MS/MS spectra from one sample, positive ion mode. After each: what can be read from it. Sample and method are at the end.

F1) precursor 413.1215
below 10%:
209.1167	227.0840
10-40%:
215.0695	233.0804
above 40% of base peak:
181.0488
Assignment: Ion C22H21O8+, likely [M+H]+ of C22H20O8; structure open. Confidence 0.98. RT 8.7 min.
Peaks: m/z 181.0488 C9H9O4+; m/z 215.0695 C13H11O3+; m/z 227.0840 C18H11+; m/z 233.0804 C13H13O4+
Ranked candidates for C22H20O8 [M+H]+: 30% 4'-hydroxy-3'-methoxy-(S)-mitorubrin, CC=CC1=CC2=CC(=O)C(C)(OC(=O)c3c(C)cc(O)c(O)c3OC)C(=O)C2=CO1; 5% 6'-hydroxy-3'-methoxy-mitorubrin, CC=CC1=CC2=CC(=O)C(C)(OC(=O)c3c(OC)cc(O)c(O)c3C)C(=O)C2=CO1; 65% none of these

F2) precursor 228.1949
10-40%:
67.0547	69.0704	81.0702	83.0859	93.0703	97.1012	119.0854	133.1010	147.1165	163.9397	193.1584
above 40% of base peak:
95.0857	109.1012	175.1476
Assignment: The ion is C13H26NO2+. Confidence 1.00. RT 8.7 min.
Peaks: m/z 67.0547 C5H7+; m/z 69.0704 C5H9+; m/z 81.0702 C6H9+; m/z 83.0859 C6H11+; m/z 93.0703 C7H9+; m/z 95.0857 C7H11+; m/z 97.1012 C7H13+; m/z 109.1012 C8H13+; m/z 119.0854 C9H11+; m/z 133.1010 C10H13+; m/z 147.1165 C11H15+; m/z 175.1476 C13H19+; m/z 193.1584 C13H21O+

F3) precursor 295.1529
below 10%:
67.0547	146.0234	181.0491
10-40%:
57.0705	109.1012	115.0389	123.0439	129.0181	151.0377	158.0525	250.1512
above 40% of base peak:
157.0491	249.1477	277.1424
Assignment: Ion C16H23O5+, likely [M+H]+ of C16H22O5; structure open. Confidence 0.92. RT 8.8 min.
Peaks: m/z 57.0705 C4H9+; m/z 67.0547 C5H7+; m/z 109.1012 C8H13+; m/z 115.0389 C5H7O3+; m/z 123.0439 C7H7O2+; m/z 129.0181 C5H5O4+; m/z 157.0491 C7H9O4+; m/z 181.0491 C9H9O4+; m/z 249.1477 C15H21O3+; m/z 277.1424 C16H21O4+
Ranked candidates for C16H22O5 [M+H]+: 7% Cytosporone A, CCCCCCCC(=O)c1c(O)cc(O)cc1CC(=O)O; 3% Cytosporone D, CCCCCCCC1OC(=O)Cc2cc(O)c(O)c(O)c21; 90% none of these

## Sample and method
Organisms in the study include: Bacteria, Fungi
Mass spectrometer: Q Exactive Plus
Preparation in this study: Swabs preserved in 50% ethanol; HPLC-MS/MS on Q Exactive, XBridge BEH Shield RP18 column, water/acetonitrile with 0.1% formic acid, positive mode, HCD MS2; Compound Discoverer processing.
Material: building material coupon swab
Setting: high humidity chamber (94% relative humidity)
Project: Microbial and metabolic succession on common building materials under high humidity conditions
Tags: metabolomics, built environment
Accession: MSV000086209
